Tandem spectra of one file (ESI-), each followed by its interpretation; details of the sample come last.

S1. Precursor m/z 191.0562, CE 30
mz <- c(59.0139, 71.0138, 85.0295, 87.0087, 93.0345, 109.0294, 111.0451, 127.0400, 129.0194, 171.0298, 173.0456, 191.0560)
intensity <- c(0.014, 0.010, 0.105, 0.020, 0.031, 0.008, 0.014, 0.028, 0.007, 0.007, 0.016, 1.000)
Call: Main product ions: 127.0400 C6H7O3-, 93.0345 C6H5O-, 87.0087 C3H3O3-, 85.0295 C4H5O2-. Neutral formula C7H12O6 ([M-H]-); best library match Quinic acid, SMILES O=C(O)C1(O)CC(O)C(O)C(O)C1. Retention time: 50 s.

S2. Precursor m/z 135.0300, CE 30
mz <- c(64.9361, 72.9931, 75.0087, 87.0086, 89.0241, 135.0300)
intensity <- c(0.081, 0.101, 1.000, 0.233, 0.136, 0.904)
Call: Ion formula C4H7O5-; adduct and structure open. Likely class: Organooxygen compounds. Confidence 1.00. Retention time: 50 s.

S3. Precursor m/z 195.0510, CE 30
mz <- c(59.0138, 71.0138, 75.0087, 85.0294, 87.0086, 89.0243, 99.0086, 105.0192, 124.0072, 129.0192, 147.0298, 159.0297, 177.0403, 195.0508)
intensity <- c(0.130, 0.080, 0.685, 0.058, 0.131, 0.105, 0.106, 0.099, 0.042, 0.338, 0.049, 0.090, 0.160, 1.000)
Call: Assigned ions: 129.0192 C5H5O4-, 75.0087 C2H3O3-. Tentative: Gluconic acid (C6H12O7, [M-H]-), O=C(O)C(O)C(O)C(O)C(O)CO, or a close isomer. Regioisomers cannot be ruled out by MS2. Retention time: 48 s.

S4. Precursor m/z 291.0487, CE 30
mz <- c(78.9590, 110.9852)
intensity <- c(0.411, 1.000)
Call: Fragments: 110.9852 CH4O4P-, 78.9590 O3P-. Ion formula C7H16O10P-; adduct and structure open. Confidence 0.99. Retention time: 48 s.

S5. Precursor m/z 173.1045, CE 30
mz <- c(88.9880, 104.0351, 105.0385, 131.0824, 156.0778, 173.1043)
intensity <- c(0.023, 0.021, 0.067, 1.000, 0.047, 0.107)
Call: Ion formula C6H13N4O2-; adduct and structure open. Confidence 1.00. Retention time: 45 s.

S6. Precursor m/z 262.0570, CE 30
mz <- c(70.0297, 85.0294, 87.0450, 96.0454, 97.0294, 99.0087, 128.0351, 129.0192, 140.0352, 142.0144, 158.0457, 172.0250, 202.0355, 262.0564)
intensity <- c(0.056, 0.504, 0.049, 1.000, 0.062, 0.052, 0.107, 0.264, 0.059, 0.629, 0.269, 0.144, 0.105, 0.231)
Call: Assigned ions: 158.0457 C6H8NO4-, 142.0144 C5H4NO4-, 96.0454 C5H6NO-, 85.0294 C4H5O2-. Ion formula C9H12NO8-; adduct and structure open. Confidence 0.99. Retention time: 50 s.

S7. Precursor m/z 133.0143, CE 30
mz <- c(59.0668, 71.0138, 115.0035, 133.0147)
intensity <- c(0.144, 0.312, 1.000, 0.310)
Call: Fragment formulas: 115.0035 C4H3O4-, 71.0138 C3H3O2-. Likely formula C4H6O5 ([M-H]-, ion C4H5O5-). Confidence 0.93. Retention time: 52 s.
Candidates for C4H6O5 [M-H]-, with the chance of each: 41% Malic acid, O=C(O)CC(O)C(=O)O; 15% 2,4,4-trihydroxybut-3-enoic acid, O=C(O)C(O)C=C(O)O; 7% 2,3-dihydroxy-4-oxobutanoic acid, O=CC(O)C(O)C(=O)O; 37% something else

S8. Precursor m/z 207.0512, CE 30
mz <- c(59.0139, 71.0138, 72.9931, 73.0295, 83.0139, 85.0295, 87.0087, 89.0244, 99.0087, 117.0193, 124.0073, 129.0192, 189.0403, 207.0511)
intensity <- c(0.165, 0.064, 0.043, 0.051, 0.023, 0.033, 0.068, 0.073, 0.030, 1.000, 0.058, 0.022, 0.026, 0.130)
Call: Assigned ions: 117.0193 C4H5O4-, 89.0244 C3H5O3-, 87.0087 C3H3O3-, 59.0139 C2H3O2-. Ion formula C7H11O7-; adduct and structure open. Confidence 1.00. Retention time: 50 s.

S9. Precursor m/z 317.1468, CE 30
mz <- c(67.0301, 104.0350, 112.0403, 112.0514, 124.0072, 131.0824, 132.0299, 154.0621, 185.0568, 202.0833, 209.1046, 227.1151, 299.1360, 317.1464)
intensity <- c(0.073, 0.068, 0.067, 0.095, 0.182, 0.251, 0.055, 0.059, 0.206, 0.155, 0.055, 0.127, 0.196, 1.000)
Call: Main product ions: 185.0568 C7H9N2O4-, 131.0824 C5H11N2O2-. Likely formula C12H22N4O6 ([M-H]-, ion C12H21N4O6-). Confidence 0.92. Retention time: 46 s.
Candidates for C12H22N4O6 [M-H]-, with the chance of each: 8% Imidazolone A, NC(CCCN=C1NC(=O)C(CC(O)C(O)CO)N1)C(=O)O; 3% NCCCC(NC(=O)CNC(=O)C(N)CCC(=O)O)C(=O)O (in silico); 89% something else

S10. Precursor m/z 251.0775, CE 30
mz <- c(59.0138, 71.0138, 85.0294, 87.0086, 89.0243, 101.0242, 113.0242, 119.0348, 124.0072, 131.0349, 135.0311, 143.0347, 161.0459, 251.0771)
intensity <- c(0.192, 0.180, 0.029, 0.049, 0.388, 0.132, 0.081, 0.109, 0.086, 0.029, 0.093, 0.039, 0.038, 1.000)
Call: Peaks explained: 89.0243 C3H5O3-, 59.0138 C2H3O2-. Ion formula C9H15O8-; adduct and structure open. Confidence 1.00. Retention time: 53 s.

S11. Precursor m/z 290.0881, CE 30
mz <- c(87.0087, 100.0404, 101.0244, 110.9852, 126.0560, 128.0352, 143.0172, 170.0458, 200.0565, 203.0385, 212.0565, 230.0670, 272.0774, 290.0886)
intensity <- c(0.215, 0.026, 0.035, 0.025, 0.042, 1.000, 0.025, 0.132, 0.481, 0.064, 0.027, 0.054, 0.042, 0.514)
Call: Fragments: 200.0565 C8H10NO5-, 128.0352 C5H6NO3-, 87.0087 C3H3O3-. Likely formula C11H17NO8 ([M-H]-, ion C11H16NO8-). Likely class: Carboxylic acids and derivatives. Confidence 0.96. Retention time: 52 s.
Candidates for C11H17NO8 [M-H]-, with the chance of each: 30% N-Fructosyl pyroglutamate, O=C(O)C1CCC(=O)N1CC1(O)OC(CO)C(O)C1O; 17% O=C(O)C1CCC(=O)N1CC1(O)OCC(O)C(O)C1O; 5% O=C(CN1C(=O)CCC1C(=O)O)C(O)C(O)C(O)CO; 48% something else

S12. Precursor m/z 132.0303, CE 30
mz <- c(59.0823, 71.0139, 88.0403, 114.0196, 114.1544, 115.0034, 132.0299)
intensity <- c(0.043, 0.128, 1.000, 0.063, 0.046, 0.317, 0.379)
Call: Ion formula C4H6NO4-; adduct and structure open. Likely class: Carboxylic acids and derivatives. Confidence 1.00. Retention time: 46 s.

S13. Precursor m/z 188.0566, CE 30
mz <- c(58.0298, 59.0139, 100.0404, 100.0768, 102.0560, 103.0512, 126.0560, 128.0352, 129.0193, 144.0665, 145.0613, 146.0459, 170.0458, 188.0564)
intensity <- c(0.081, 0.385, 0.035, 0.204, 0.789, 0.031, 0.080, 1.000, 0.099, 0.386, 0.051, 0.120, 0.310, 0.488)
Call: Fragments: 170.0458 C7H8NO4-, 144.0665 C6H10NO3-, 128.0352 C5H6NO3-, 102.0560 C4H8NO2-, 100.0768 C5H10NO-, 59.0139 C2H3O2-. [M-H]- of N-acetyl-dl-glutamic acid (C7H11NO5); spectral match. CC(=O)NC(CCC(=O)O)C(=O)O A positional isomer or stereoisomer could give the same spectrum. Retention time: 52 s.

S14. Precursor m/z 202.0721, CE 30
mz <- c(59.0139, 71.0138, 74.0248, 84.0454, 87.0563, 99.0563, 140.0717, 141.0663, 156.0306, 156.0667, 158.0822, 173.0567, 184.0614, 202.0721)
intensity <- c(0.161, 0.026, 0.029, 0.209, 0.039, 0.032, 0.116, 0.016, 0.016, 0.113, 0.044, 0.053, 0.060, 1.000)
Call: Fragment formulas: 84.0454 C4H6NO-, 59.0139 C2H3O2-. Ion formula C8H12NO5-; adduct and structure open. Confidence 1.00. Retention time: 52 s.

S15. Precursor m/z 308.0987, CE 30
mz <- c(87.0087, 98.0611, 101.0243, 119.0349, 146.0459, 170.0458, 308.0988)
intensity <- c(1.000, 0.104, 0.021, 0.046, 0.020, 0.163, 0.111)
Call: Assigned ions: 170.0458 C7H8NO4-, 98.0611 C5H8NO-, 87.0087 C3H3O3-. [M-H]- of N-acetylneuraminate (C11H19NO9); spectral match. CC(=O)NC1C(O)CC(O)(C(=O)O)OC1C(O)C(O)CO Alternative with the same formula: Aceneuramic acid (CC(=O)NC(C(O)CC(=O)C(=O)O)C(O)C(O)C(O)CO). Retention time: 49 s.

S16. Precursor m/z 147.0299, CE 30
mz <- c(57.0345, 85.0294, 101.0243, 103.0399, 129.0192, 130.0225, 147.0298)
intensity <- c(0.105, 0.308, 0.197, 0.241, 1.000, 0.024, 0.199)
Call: [M-H]-, C5H8O5, O=C(O)CCC(O)C(=O)O, 2-Hydroxyglutaric acid [level 2] Could also be 3-Hydroxyglutaric acid (O=C(O)CC(O)CC(=O)O). Retention time: 51 s.

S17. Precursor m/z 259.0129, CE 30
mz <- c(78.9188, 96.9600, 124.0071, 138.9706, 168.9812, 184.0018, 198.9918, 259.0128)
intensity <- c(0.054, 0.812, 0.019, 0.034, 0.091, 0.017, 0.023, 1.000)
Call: Fragment formulas: 168.9812 C3H5O6S-, 138.9706 C2H3O5S-, 96.9600 HO4S-. Ion formula C6H11O9S-; adduct and structure open. Confidence 0.99. Retention time: 48 s.

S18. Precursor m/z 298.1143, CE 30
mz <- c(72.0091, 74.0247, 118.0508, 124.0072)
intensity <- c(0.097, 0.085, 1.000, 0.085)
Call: Fragments: 118.0508 C4H8NO3-, 74.0247 C2H4NO2-, 72.0091 C2H2NO2-. Ion formula C10H20NO9-; adduct and structure open. Confidence 0.99. Retention time: 47 s.

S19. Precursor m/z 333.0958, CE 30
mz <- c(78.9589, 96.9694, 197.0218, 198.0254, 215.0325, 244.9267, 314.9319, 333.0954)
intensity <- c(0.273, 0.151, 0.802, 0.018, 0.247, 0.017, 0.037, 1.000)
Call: Fragment formulas: 215.0325 C5H12O7P-, 197.0218 C5H10O6P-, 96.9694 H2O4P-, 78.9589 O3P-. Ion formula C10H22O10P-; adduct and structure open. Likely class: Organic phosphoric acids and derivatives. Confidence 0.99. Retention time: 51 s.

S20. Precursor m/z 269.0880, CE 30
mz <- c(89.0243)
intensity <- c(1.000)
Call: Ion formula C9H17O9-; adduct and structure open. Confidence 0.99. Retention time: 53 s.

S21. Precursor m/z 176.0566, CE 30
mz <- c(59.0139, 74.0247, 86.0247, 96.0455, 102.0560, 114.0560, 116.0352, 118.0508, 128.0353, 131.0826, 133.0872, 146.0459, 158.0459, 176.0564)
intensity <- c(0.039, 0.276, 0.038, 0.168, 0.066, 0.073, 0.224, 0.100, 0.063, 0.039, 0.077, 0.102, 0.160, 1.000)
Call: Fragments: 158.0459 C6H8NO4-, 146.0459 C5H8NO4-, 118.0508 C4H8NO3-, 116.0352 C4H6NO3-, 96.0455 C5H6NO-, 74.0247 C2H4NO2-. Ion formula C6H10NO5-; adduct and structure open. Confidence 0.97. Retention time: 47 s.

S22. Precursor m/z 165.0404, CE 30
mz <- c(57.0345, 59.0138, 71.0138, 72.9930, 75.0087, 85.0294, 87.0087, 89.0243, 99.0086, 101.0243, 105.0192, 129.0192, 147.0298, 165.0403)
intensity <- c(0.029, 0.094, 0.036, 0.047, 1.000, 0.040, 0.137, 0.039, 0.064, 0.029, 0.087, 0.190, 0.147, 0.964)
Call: Main product ions: 147.0298 C5H7O5-, 129.0192 C5H5O4-, 87.0087 C3H3O3-, 75.0087 C2H3O3-. Ion formula C5H9O6-; adduct and structure open. Confidence 1.00. Retention time: 48 s.

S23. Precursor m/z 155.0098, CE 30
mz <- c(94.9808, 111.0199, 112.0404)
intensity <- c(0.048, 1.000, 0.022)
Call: Likely formula C5H4N2O4 ([M-H]-, ion C5H3N2O4-). Confidence 0.99. Retention time: 52 s.
Candidates for C5H4N2O4 [M-H]-, with the chance of each: 36% Orotic acid, O=C(O)c1cc(O)nc(O)n1; 64% something else

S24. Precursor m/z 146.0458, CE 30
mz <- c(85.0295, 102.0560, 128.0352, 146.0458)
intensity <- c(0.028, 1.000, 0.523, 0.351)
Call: Fragment formulas: 128.0352 C5H6NO3-, 102.0560 C4H8NO2-. Ion formula C5H8NO4-; adduct and structure open. May be an in-source fragment. Confidence 1.00. Retention time: 47 s.

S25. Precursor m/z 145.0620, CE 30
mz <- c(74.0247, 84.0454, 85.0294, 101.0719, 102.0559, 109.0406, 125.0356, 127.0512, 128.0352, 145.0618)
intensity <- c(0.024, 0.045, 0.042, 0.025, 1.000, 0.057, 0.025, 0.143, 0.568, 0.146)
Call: Peaks explained: 128.0352 C5H6NO3-, 127.0512 C5H7N2O2-, 109.0406 C5H5N2O-, 102.0559 C4H8NO2-. Best structure, with high confidence: Glutamine, NC(=O)CCC(N)C(=O)O (C5H10N2O3, [M-H]-). Confidence 0.90. Retention time: 46 s.
Candidates for C5H10N2O3 [M-H]-, with the chance of each: 90% Glutamine, NC(=O)CCC(N)C(=O)O; 10% something else

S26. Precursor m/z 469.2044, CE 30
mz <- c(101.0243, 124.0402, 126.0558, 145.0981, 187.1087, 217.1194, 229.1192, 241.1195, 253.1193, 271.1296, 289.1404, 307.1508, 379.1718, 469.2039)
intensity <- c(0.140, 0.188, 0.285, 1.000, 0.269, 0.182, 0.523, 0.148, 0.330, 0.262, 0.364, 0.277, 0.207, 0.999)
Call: Fragments: 307.1508 C12H23N2O7-, 289.1404 C12H21N2O6-, 253.1193 C12H17N2O4-, 229.1192 C10H17N2O4-, 145.0981 C6H13N2O2-, 126.0558 C6H8NO2-. Likely formula C18H34N2O12 ([M-H]-, ion C18H33N2O12-). Confidence 0.95. Retention time: 43 s.
Candidates for C18H34N2O12 [M-H]-, with the chance of each: 21% NC(CCCCNCC(=O)C(O)C(OC1OC(CO)C(O)C(O)C1O)C(O)CO)C(=O)O; 10% NC(CCCCNCC1(O)OCC(O)C(OC2OC(CO)C(O)C(O)C2O)C1O)C(=O)O; 69% something else

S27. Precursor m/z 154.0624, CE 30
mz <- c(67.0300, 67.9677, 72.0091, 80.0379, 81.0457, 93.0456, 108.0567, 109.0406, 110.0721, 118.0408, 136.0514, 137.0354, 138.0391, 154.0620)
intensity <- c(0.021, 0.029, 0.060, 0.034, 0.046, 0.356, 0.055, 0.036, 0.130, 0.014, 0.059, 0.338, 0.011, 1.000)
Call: Neutral losses: H3N (ammonia) to 137.0354. Neutral formula C6H9N3O2 ([M-H]-); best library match histidine, SMILES NC(Cc1cnc[nH]1)C(=O)O. No standard was run, so an isomer is possible. Retention time: 43 s.

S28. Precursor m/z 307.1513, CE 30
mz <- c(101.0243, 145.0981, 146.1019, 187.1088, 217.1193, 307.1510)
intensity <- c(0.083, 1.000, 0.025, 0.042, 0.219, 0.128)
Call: Assigned ions: 217.1193 C9H17N2O4-, 145.0981 C6H13N2O2-, 101.0243 C4H5O3-. Ion formula C12H23N2O7-; adduct and structure open. Confidence 1.00. Retention time: 42 s.

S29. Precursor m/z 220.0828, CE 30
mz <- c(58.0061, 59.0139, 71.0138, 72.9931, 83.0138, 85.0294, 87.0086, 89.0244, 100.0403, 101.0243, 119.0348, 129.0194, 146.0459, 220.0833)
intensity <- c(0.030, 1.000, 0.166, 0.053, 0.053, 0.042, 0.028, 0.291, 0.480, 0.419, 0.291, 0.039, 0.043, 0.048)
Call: Diagnostic: 59.0139 acetate or sugar cross-ring ion. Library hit: N-acetylglucosamine; C8H15NO6; [M-H]-; CC(=O)NC1C(O)OC(CO)C(O)C1O. The spectrum does not separate it from N-Acetyl-D-Mannosamine (CC(O)=NC(C=O)C(O)C(O)C(O)CO). Retention time: 50 s.

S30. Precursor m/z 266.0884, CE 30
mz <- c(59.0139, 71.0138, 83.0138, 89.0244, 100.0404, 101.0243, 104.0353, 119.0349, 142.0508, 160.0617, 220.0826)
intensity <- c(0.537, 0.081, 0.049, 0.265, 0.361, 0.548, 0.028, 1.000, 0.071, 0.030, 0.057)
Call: Fragment formulas: 119.0349 C4H7O4-, 101.0243 C4H5O3-, 100.0404 C4H6NO2-, 89.0244 C3H5O3-, 71.0138 C3H3O2-, 59.0139 C2H3O2-. [M+HCOO]- of N-acetylglucosamine (C8H15NO6); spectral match. CC(=O)NC1C(O)OC(CO)C(O)C1O Ambiguous: N-Acetyl-D-Mannosamine (CC(O)=NC(C=O)C(O)C(O)C(O)CO) fits too. Retention time: 49 s.

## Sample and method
MS platform: Thermo Scientific Q Exactive Plus
